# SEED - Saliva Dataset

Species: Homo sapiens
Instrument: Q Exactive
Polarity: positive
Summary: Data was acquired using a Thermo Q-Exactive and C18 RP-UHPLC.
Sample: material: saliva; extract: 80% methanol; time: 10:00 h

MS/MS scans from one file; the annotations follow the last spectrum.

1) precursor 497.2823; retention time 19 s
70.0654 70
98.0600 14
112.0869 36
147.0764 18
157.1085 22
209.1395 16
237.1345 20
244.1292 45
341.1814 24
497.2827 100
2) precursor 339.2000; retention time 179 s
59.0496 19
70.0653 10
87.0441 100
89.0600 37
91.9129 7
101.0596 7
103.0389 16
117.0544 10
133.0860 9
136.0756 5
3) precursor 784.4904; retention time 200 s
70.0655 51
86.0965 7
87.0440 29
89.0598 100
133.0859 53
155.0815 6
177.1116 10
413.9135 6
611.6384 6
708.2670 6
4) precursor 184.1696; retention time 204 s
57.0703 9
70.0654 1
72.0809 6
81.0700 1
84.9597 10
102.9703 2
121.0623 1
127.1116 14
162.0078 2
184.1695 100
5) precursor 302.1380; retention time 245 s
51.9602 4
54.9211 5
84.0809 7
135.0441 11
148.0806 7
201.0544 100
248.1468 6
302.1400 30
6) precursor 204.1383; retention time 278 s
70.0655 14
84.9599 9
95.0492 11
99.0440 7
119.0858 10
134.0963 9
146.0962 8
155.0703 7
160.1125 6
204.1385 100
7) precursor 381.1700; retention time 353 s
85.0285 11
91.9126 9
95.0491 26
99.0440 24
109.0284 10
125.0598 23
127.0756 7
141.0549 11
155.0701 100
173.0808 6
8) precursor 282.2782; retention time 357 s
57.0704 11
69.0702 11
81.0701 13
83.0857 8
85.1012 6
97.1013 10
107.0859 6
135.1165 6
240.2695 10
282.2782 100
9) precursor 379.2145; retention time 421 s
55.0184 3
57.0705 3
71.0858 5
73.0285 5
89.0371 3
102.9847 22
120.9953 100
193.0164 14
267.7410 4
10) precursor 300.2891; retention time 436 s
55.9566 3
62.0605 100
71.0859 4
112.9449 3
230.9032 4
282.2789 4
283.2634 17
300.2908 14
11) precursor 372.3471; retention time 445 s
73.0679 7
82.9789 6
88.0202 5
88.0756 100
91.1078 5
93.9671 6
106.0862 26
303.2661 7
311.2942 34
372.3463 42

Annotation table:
1 (497.2823): Ion C21H37N8O6+, likely [M+H]+ of C21H36N8O6; structure open. Class: Polypeptides. Confidence 1.00.
Fragment ions: 70.0654: C4H8N+ | 98.0600: C5H8NO+ | 112.0869: C5H10N3+ | 147.0764: C5H11N2O3+ | 157.1085: C6H13N4O+ | 209.1395: C10H17N4O+ | 237.1345: C11H17N4O2+ | 244.1292: C10H18N3O4+ | 341.1814: C15H25N4O5+ | 497.2827: C21H37N8O6+ (precursor)
2 (339.2000): Ion C15H31O8+, likely [M+H]+ of C15H30O8; structure open.
Structure candidates for C15H30O8 [M+H]+, most likely first: COCCOCCOCCOCCOCCOCCC(=O)OC, p=10% | CCOC(=O)COCCOCCOCCOCCOCCOC, p=4% | not listed, p=86%
Fragment ions: 59.0496: C3H7O+ | 87.0441: C4H7O2+ | 89.0600: C4H9O2+ | 101.0596: C5H9O2+ | 103.0389: C4H7O3+ | 117.0544: C5H9O3+ | 133.0860: C6H13O3+
3 (784.4904): The ion is C34H74NO18+. Class: Organooxygen compounds.
Fragment ions: 87.0440: C4H7O2+ | 89.0598: C4H9O2+ | 133.0859: C6H13O3+ | 177.1116: C8H17O4+
4 (184.1696): The ion is C11H22NO+.
Fragment ions: 57.0703: C4H9+ | 70.0654: C4H8N+ | 72.0809: C4H10N+ | 81.0700: C6H9+ | 127.1116: C8H15O+ loss of C3H7N | 184.1695: C11H22NO+ (precursor)
5 (302.1380): The ion is C17H20NO4+. Class: Benzodioxoles.
Fragment ions: 84.0809: C5H10N+ | 135.0441: C8H7O2+ | 201.0544: C12H9O3+ | 302.1400: C17H20NO4+ (precursor)
6 (204.1383): Best ion formula, uncertain: C13H18NO+.
Fragment ions: 70.0655: C4H8N+ | 95.0492: C6H7O+ | 119.0858: C9H11+ loss of C4H7NO | 134.0963: C9H12N+ loss of C4H6O | 146.0962: C10H12N+ loss of C3H6O | 160.1125: C11H14N+ loss of C2H4O | 204.1385: C13H18NO+ (precursor)
7 (381.1700): Best formula C23H24O5 as [M+H]+; not identified further.
Fragment ions: 85.0285: C4H5O2+ | 95.0491: C6H7O+ | 99.0440: C5H7O2+ | 109.0284: C6H5O2+ | 125.0598: C7H9O2+ | 127.0756: C7H11O2+ | 141.0549: C7H9O3+ | 155.0701: C8H11O3+ | 173.0808: C8H13O4+
8 (282.2782): The ion is C18H36NO+. Confidence 1.00.
Structure candidates, most likely first: CCCCCCC=CCCCCCCCCNC(C)=O as [M+H]+ (in silico), p=8% | N-[(2S,3R)-3-hydroxyhexadecan-2-yl]acetamide, CCCCCCCCCCCCCC(O)C(C)NC(C)=O as [M+H-H2O]+, p=4% | not listed, p=88%
Fragment ions: 57.0704: C4H9+ | 69.0702: C5H9+ | 81.0701: C6H9+ | 83.0857: C6H11+ | 85.1012: C6H13+ | 97.1013: C7H13+ | 107.0859: C8H11+ | 135.1165: C10H15+ | 240.2695: C16H34N+ loss of C2H2O | 282.2782: C18H36NO+ (precursor)
9 (379.2145): Ion C18H35O6S+, likely [M+H]+ of C18H34O6S; structure open. Class: Carboxylic acids and derivatives. Confidence 0.91.
Structure candidates for C18H34O6S [M+H]+, most likely first: CCCCCCCCCCCCOC(=O)CCS(=O)(=O)CCC(=O)O (in silico), p=22% | not listed, p=78%
Fragment ions: 71.0858: C5H11+ | 73.0285: C3H5O2+ | 102.9847: C3H3O2S+ | 120.9953: C3H5O3S+ | 193.0164: C6H9O5S+
10 (300.2891): [M+H]+ of NAE 16:0, C18H37NO2 (rule-based lipid annotation). Branching and the place of the chain on the backbone are not determined.
Fragment ions: 62.0605: C2H8NO+ | 282.2789: C18H36NO+ loss of H2O | 283.2634: C18H35O2+ loss of NH3 | 300.2908: C18H38NO2+ (precursor)
11 (372.3471): Ion C22H46NO3+, likely [M+H]+ of C22H45NO3; structure open. Class: Fatty Acyls.
Structure candidates for C22H45NO3 [M+H]+, most likely first: N,N-bis(2-hydroxyethyl)octadecanamide, CCCCCCCCCCCCCCCCCC(=O)N(CCO)CCO, p=28% | 2-(2-hydroxyethylamino)ethyl octadecanoate, CCCCCCCCCCCCCCCCCC(=O)OCCNCCO, p=24% | not listed, p=48%
Fragment ions: 88.0756: C4H10NO+ | 106.0862: C4H12NO2+ | 311.2942: C20H39O2+ loss of C2H7NO | 372.3463: C22H46NO3+ (precursor)
